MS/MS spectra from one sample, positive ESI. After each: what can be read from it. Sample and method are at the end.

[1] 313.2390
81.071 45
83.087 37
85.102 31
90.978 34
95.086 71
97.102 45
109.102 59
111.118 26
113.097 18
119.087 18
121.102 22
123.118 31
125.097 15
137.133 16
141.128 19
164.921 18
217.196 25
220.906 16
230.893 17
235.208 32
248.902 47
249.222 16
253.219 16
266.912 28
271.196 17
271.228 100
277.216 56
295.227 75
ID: Composition C18H33O4+; not identified further. Retention time: 1345 s. CE 25.
Peak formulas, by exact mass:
  271.228: C16H31O3+ loss of C2H2O
  235.208: C16H27O+ loss of C2H6O3
  217.196: C16H25+ loss of C2H8O4
  141.128: C9H17O+
  137.133: C10H17+
  125.097: C8H13O+
  123.118: C9H15+
  121.102: C9H13+
  119.087: C9H11+
  113.097: C7H13O+
  111.118: C8H15+
  109.102: C8H13+
  97.102: C7H13+
  95.086: C7H11+
  85.102: C6H13+
  83.087: C6H11+
  81.071: C6H9+

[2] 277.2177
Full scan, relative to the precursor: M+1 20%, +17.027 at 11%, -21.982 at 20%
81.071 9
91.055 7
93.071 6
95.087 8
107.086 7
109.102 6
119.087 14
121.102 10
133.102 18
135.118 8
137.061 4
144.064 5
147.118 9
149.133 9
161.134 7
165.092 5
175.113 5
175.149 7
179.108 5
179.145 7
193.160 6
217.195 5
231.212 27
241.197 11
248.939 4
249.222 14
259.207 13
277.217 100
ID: Composition C18H29O2+; not identified further. Retention time: 1345 s. CE 25.
Peak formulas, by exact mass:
  277.217: precursor
  259.207: C18H27O+ loss of H2O
  241.197: C18H25+ loss of 2 H2O
  231.212: C17H27+ loss of CH2O2
  193.160: C13H21O+ loss of C5H8O
  179.145: C12H19O+ loss of C6H10O
  179.108: C11H15O2+ loss of C7H14
  175.149: C13H19+
  175.113: C12H15O+
  165.092: C10H13O2+
  161.134: C12H17+
  149.133: C11H17+
  147.118: C11H15+
  137.061: C8H9O2+
  135.118: C10H15+
  133.102: C10H13+
  121.102: C9H13+
  119.087: C9H11+
  109.102: C8H13+
  107.086: C8H11+
  95.087: C7H11+
  93.071: C7H9+
  91.055: C7H7+
  81.071: C6H9+

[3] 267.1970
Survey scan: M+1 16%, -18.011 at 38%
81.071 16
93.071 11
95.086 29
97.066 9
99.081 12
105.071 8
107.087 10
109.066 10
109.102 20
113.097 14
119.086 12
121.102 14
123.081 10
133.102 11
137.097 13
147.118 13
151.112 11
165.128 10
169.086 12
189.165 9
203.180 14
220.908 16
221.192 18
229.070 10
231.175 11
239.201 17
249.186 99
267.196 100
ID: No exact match. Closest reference: FA 18:2;O ([M+H]+ 297.2424), shifted by -30.0470 (-C2H6). So [M+H]+ of C16H26O3. The link is tentative. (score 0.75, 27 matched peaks). Retention time: 1345 s. CE 25.
Peak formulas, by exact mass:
  267.196: precursor
  249.186: C16H25O2+ loss of H2O
  231.175: C16H23O+ loss of 2 H2O
  221.192: C15H25O+ loss of CH2O2
  203.180: C15H23+ loss of CH2O2 + H2O
  165.128: C11H17O+
  151.112: C10H15O+
  147.118: C11H15+
  137.097: C9H13O+
  133.102: C10H13+
  123.081: C8H11O+
  121.102: C9H13+
  119.086: C9H11+
  109.102: C8H13+
  109.066: C7H9O+
  107.087: C8H11+
  105.071: C8H9+
  99.081: C6H11O+
  97.066: C6H9O+
  95.086: C7H11+
  93.071: C7H9+
  81.071: C6H9+

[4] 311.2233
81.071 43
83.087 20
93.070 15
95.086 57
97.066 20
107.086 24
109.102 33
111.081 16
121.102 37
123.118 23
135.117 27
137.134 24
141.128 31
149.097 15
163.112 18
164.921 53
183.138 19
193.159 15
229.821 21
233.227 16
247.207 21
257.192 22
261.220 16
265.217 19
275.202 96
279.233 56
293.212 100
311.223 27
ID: Composition C18H31O4+; not identified further. Retention time: 1347 s. CE 25.
Peak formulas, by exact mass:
  311.223: precursor
  293.212: C18H29O3+ loss of H2O
  257.192: C18H25O+ loss of 3 H2O
  247.207: C17H27O+ loss of CH2O2 + H2O
  163.112: C11H15O+
  149.097: C10H13O+
  141.128: C9H17O+
  137.134: C10H17+
  135.117: C10H15+
  123.118: C9H15+
  121.102: C9H13+
  111.081: C7H11O+
  109.102: C8H13+
  107.086: C8H11+
  97.066: C6H9O+
  95.086: C7H11+
  93.070: C7H9+
  83.087: C6H11+
  81.071: C6H9+

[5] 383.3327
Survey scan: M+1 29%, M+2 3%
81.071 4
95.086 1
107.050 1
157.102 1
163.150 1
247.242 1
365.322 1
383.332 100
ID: Composition C27H43O+; not identified further. Class: Steroids and steroid derivatives. Retention time: 1350 s. CE 25.
Peak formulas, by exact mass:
  383.332: precursor
  365.322: C27H41+ loss of H2O
  163.150: C12H19+
  157.102: C12H13+
  107.050: C7H7O+
  95.086: C7H11+
  81.071: C6H9+

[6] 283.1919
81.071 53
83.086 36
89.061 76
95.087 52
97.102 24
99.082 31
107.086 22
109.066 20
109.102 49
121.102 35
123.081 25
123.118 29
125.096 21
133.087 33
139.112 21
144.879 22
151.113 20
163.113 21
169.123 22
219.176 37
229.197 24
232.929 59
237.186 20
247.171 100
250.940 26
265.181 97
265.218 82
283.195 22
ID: Composition C16H27O4+; not identified further. Retention time: 1346 s. CE 25.
Peak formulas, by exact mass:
  283.195: precursor
  265.181: C16H25O3+ loss of H2O
  247.171: C16H23O2+ loss of 2 H2O
  237.186: C15H25O2+ loss of CH2O2
  219.176: C15H23O+ loss of CH2O2 + H2O
  169.123: C10H17O2+
  163.113: C11H15O+
  151.113: C10H15O+
  139.112: C9H15O+
  125.096: C8H13O+
  123.118: C9H15+
  123.081: C8H11O+
  121.102: C9H13+
  109.102: C8H13+
  109.066: C7H9O+
  107.086: C8H11+
  99.082: C6H11O+
  97.102: C7H13+
  95.087: C7H11+
  83.086: C6H11+
  81.071: C6H9+

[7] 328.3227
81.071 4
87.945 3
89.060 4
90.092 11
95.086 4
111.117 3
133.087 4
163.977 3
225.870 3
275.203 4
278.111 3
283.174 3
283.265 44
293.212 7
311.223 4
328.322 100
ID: Composition C20H42NO2+; not identified further. Retention time: 1345 s. CE 25.
Possible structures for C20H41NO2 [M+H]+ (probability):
  2-(dimethylamino)ethyl hexadecanoate, CCCCCCCCCCCCCCCC(=O)OCCN(C)C, p=25%
  1-(dimethylamino)ethyl hexadecanoate, CCCCCCCCCCCCCCCC(=O)OC(C)N(C)C, p=7%
  N-ethyl-N-(2-hydroxyethyl)hexadecanamide, CCCCCCCCCCCCCCCC(=O)N(CC)CCO, p=6%
  none of these, p=62%
Peak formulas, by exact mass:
  328.322: precursor
  283.265: C18H35O2+ loss of C2H7N
  111.117: C8H15+
  95.086: C7H11+
  90.092: C4H12NO+
  81.071: C6H9+

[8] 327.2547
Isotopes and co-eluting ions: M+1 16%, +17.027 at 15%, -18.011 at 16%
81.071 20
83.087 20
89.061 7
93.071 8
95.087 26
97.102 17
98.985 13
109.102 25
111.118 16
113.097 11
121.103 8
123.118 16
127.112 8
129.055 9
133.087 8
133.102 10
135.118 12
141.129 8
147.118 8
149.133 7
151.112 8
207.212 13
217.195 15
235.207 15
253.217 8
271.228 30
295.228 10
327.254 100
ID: Composition C19H35O4+; not identified further. Retention time: 1350 s. CE 25.
Peak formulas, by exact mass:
  327.254: precursor
  271.228: C16H31O3+ loss of C3H4O
  253.217: C16H29O2+ loss of C3H6O2
  235.207: C16H27O+ loss of C3H8O3
  207.212: C15H27+
  151.112: C10H15O+
  149.133: C11H17+
  147.118: C11H15+
  141.129: C9H17O+
  135.118: C10H15+
  133.102: C10H13+
  129.055: C6H9O3+
  127.112: C8H15O+
  123.118: C9H15+
  121.103: C9H13+
  113.097: C7H13O+
  111.118: C8H15+
  109.102: C8H13+
  97.102: C7H13+
  95.087: C7H11+
  93.071: C7H9+
  83.087: C6H11+
  81.071: C6H9+

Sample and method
Sample origin: Mus musculus
Acquired on: Thermo Q Exactive Plus Orbitrap
Run details: genotype: LBP overexpression knock-in (LBP KI/KI); material: liver; treatment: high-fat diet; time: 16 weeks; method: positive mode, reversed phase C18; chromatography: Reversed phase; ACQUITY UPLC CSH C18 (100 x 2.1mm,1.7um)
Study: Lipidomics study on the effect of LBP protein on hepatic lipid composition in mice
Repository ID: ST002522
